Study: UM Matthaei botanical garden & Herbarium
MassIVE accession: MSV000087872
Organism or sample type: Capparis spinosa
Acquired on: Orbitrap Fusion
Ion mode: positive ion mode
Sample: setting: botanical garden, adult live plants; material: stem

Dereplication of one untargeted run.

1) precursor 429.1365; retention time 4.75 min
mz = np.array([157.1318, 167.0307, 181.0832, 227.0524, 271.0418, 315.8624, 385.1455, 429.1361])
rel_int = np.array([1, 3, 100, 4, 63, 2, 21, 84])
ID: C17H26NaO11+; most likely C17H26O11 as [M+Na]+. No structure assigned.

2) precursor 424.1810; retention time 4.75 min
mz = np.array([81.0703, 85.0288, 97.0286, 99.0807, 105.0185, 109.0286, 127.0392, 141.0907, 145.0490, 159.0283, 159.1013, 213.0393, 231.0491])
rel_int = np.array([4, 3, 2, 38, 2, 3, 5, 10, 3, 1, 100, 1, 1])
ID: Ion formula probably C17H30NO11+.

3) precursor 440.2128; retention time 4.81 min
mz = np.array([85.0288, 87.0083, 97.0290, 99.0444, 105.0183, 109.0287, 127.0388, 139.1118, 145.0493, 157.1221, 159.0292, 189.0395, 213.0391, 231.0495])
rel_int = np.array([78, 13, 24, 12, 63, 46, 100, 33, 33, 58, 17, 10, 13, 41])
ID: C18H34NO11+; most likely C18H30O11 as [M+NH4]+. No structure assigned.

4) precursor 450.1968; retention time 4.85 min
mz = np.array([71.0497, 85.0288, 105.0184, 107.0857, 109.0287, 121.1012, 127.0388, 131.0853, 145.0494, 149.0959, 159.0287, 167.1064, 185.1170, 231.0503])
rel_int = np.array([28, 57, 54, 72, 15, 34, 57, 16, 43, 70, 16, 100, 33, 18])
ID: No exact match. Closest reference: jasminoside R, CC1=C(C(=O)OC2OC(COC3OC(CO)C(O)C(O)C3O)C(O)C(O)C2O)C(C)(C)CC=C1 ([M+NH4]+ 508.2389), shifted by -58.0419 (-C3H6O). That gives C19H28O11 ([M+NH4]+). Treat the relationship as a lead only.

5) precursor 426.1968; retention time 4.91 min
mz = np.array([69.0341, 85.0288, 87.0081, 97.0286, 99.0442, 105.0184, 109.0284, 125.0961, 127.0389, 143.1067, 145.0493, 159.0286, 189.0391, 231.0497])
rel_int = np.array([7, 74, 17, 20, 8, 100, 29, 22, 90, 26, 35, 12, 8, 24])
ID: C17H32NO11+; most likely C17H28O11 as [M+NH4]+. No structure assigned. Likely class: Fatty Acyls.

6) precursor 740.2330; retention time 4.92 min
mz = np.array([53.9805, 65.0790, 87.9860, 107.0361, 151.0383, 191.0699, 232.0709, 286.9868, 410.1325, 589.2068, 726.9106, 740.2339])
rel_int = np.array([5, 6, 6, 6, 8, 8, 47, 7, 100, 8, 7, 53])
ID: Not annotated.

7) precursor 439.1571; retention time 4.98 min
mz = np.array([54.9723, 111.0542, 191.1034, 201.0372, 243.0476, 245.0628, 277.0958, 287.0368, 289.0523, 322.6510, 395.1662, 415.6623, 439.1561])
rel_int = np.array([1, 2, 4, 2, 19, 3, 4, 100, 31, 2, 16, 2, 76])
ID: C19H28NaO10+; most likely C19H28O10 as [M+Na]+. No structure assigned.

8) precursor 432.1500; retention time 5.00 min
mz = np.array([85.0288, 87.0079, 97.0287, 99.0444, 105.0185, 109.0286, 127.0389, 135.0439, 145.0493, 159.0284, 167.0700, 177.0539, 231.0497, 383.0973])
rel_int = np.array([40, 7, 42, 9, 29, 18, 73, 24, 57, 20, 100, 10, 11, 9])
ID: C18H26NO11+; most likely C18H22O11 as [M+NH4]+. No structure assigned. Likely class: Organooxygen compounds.

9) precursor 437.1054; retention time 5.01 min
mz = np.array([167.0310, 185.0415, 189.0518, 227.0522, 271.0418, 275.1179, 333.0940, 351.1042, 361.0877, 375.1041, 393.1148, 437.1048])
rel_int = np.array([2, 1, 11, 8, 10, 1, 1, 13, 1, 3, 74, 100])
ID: C18H22NaO11+; most likely C18H22O11 as [M+Na]+. No structure assigned.

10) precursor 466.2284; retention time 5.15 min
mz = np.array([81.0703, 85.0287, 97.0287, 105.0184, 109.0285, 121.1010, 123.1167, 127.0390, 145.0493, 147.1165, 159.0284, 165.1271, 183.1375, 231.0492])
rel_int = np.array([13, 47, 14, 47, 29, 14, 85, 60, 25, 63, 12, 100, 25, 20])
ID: C20H36NO11+; most likely C20H32O11 as [M+NH4]+. No structure assigned.

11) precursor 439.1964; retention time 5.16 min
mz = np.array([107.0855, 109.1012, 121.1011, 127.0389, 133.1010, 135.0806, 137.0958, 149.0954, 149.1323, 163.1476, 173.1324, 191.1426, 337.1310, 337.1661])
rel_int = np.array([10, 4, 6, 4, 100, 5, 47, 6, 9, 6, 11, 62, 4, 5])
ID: Composition C22H31O9+; not identified further.

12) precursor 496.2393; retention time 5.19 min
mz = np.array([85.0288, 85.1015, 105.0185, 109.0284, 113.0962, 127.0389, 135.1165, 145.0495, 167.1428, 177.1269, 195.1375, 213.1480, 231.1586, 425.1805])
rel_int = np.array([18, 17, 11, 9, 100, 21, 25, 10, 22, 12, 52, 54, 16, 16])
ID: C21H38NO12+; most likely C21H34O12 as [M+NH4]+. No structure assigned.

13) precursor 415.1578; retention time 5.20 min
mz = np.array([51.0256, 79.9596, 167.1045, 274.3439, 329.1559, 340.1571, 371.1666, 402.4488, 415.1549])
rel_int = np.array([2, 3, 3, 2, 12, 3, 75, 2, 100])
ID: C17H28NaO10+; most likely C17H28O10 as [M+Na]+. No structure assigned.

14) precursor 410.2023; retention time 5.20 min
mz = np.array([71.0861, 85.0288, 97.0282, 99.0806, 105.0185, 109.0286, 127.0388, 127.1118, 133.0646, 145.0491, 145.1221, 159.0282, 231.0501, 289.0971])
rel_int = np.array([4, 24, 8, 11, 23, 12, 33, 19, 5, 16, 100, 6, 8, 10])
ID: C17H32NO10+; most likely C17H28O10 as [M+NH4]+. No structure assigned. Likely class: Saccharolipids.
Chance of each structure for C17H28O10 [M+NH4]+: 0.21 CCCCCC(=O)CCOC1OC(COC(=O)CC(=O)O)C(O)C(O)C1O (in silico); 0.79 other

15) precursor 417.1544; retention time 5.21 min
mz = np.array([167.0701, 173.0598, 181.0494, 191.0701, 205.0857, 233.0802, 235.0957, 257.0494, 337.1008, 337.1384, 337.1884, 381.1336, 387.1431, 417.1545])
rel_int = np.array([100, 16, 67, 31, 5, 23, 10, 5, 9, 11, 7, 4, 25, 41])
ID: Composition C22H25O8+; not identified further. Likely class: Furanoid lignans.

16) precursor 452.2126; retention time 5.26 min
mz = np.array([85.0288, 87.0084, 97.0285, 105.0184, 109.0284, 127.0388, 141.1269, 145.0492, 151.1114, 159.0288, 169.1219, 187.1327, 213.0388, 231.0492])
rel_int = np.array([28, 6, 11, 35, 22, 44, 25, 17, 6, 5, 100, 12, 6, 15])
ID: C19H34NO11+; most likely C19H30O11 as [M+NH4]+. No structure assigned.

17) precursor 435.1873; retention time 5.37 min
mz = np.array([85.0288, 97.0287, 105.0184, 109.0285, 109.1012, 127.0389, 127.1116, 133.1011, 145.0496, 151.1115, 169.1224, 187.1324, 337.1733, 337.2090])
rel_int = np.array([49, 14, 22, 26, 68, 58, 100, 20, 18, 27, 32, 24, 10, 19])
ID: Composition C19H31O11+; not identified further.

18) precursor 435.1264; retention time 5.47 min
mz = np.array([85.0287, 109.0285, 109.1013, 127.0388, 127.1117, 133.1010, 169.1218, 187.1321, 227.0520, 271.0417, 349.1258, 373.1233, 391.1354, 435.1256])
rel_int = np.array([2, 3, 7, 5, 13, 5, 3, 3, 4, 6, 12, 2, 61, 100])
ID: C19H24NaO10+; most likely C19H24O10 as [M+Na]+. No structure assigned.
Chance of each structure for C19H24O10 [M+Na]+: 0.45 C=CCc1ccc(OC2OC(COC(=O)CC(=O)O)C(O)C(O)C2O)c(OC)c1; 0.55 other

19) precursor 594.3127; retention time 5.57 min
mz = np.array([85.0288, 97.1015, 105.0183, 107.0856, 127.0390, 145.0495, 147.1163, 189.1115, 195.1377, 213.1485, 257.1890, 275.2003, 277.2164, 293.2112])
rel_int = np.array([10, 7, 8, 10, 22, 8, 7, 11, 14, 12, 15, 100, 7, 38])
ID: C27H48NO13+; most likely C27H44O13 as [M+NH4]+. No structure assigned.

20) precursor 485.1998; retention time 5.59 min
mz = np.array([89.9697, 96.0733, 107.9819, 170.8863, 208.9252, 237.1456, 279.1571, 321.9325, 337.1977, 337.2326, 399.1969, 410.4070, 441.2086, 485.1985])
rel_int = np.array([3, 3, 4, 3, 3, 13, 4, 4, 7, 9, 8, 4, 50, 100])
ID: C21H34NaO11+; most likely C21H34O11 as [M+Na]+. No structure assigned.

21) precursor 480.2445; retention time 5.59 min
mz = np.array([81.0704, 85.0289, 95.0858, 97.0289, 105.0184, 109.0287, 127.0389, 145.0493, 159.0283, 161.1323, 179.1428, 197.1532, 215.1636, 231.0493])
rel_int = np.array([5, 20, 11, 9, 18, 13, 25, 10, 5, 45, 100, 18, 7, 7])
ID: C21H38NO11+; most likely C21H34O11 as [M+NH4]+. No structure assigned.

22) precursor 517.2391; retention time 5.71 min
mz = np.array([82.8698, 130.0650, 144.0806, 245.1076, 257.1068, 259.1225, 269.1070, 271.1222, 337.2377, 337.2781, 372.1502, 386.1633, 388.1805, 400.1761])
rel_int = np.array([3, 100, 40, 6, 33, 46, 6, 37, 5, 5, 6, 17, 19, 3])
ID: C36H29N4+; most likely C36H28N4 as [M+H]+. No structure assigned. Likely class: Indoles and derivatives.
Chance of each structure for C36H28N4 [M+H]+: 0.40 c1ccc2c3c([nH]c2c1)Cc1c([nH]c2ccccc12)Cc1c([nH]c2ccccc12)Cc1c([nH]c2ccccc12)C3; 0.06 c1ccc2c3c([nH]c2c1)Cc1[nH]c2ccccc2c1Cc1c([nH]c2ccccc12)Cc1c([nH]c2ccccc12)C3; 0.54 other

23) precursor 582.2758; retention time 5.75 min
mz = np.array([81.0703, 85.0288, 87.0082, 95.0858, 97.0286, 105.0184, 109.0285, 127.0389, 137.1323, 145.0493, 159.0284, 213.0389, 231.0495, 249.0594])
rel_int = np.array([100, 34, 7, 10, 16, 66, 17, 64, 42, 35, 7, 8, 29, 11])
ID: C25H44NO14+; most likely C25H40O14 as [M+NH4]+. No structure assigned.

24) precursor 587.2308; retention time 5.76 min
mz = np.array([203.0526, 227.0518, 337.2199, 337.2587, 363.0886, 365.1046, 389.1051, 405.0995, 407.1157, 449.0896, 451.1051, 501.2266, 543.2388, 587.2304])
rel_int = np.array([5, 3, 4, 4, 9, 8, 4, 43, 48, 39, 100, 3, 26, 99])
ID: C25H40NaO14+; most likely C25H40O14 as [M+Na]+. No structure assigned.

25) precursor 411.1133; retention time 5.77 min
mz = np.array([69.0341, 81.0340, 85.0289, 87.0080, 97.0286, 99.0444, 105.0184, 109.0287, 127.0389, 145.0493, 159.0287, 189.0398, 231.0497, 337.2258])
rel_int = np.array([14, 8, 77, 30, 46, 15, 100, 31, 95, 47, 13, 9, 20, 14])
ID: Ion formula probably C15H23O13+.
Chance of each structure for C15H24O14 [M+H-H2O]+: 0.11 O=C(O)CC(=O)OCC1OC(OC2C(CO)OC(O)C(O)C2O)C(O)C(O)C1O (in silico); 0.06 O=C(O)CC(=O)OCC1OC(OCC2OC(O)C(O)C(O)C2O)C(O)C(O)C1O (in silico); 0.83 other

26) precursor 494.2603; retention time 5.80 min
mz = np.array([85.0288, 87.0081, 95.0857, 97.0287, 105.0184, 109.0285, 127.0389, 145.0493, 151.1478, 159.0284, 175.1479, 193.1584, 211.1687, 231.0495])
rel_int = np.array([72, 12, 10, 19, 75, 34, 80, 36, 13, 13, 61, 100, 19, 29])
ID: C22H40NO11+; most likely C22H36O11 as [M+NH4]+. No structure assigned.

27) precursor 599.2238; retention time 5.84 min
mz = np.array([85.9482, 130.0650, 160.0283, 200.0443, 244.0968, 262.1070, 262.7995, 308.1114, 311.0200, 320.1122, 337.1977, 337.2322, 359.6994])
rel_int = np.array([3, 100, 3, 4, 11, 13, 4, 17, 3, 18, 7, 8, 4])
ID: Not annotated.

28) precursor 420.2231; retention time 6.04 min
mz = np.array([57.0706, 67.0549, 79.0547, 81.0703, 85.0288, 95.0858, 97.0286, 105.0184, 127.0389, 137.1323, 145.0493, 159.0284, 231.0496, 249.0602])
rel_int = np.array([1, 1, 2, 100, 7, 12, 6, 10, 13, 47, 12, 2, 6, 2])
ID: C19H34NO9+; most likely C19H30O9 as [M+NH4]+. No structure assigned.
Chance of each structure for C19H30O9 [M+NH4]+: 0.44 C=CC(C)(CCC=C(C)C)OC1OC(COC(=O)CC(=O)O)C(O)C(O)C1O; 0.33 CC(C)=CCCC(C)=CCOC1OC(COC(=O)CC(=O)O)C(O)C(O)C1O; 0.23 other

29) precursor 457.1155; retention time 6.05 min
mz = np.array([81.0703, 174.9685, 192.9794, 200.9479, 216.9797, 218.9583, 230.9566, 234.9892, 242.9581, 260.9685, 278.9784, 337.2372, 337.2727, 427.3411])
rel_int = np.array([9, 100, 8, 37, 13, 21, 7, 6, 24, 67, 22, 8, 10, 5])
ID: No annotation.

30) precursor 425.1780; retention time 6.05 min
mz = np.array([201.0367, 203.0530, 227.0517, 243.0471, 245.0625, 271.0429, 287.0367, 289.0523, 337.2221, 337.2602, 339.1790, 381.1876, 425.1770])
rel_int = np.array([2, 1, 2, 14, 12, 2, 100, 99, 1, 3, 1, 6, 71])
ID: C19H30NaO9+; most likely C19H30O9 as [M+Na]+. No structure assigned.
Chance of each structure for C19H30O9 [M+Na]+: 0.49 C=CC(C)(CCC=C(C)C)OC1OC(COC(=O)CC(=O)O)C(O)C(O)C1O; 0.18 CC(C)=CCCC(C)=CCOC1OC(COC(=O)CC(=O)O)C(O)C(O)C1O; 0.33 other

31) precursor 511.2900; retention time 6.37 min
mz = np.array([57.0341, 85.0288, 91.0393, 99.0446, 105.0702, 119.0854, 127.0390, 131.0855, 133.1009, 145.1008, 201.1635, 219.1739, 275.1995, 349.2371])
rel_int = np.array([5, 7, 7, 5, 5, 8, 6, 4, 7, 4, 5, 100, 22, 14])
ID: Ion formula probably C27H43O9+.

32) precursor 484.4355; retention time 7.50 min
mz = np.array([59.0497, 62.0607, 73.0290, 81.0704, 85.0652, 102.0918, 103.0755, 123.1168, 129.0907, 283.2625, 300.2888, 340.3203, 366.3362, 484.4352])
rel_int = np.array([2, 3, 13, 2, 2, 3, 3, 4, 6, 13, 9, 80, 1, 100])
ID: Composition C29H58NO4+; not identified further. Likely class: Fatty Acyls.

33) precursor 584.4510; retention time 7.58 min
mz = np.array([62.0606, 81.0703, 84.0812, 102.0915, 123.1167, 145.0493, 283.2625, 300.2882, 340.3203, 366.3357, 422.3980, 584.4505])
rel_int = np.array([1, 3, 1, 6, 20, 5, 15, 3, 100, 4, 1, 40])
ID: C33H62NO7+; most likely C33H61NO7 as [M+H]+. No structure assigned. Likely class: Fatty Acyls.
Chance of each structure for C33H61NO7 [M+H]+: 0.19 CCCCCCCCCCCCCCCC(=O)OCCN1C(C)(C)CC(OC(=O)CCC(=O)OCCO)CC1(C)C (in silico); 0.81 other
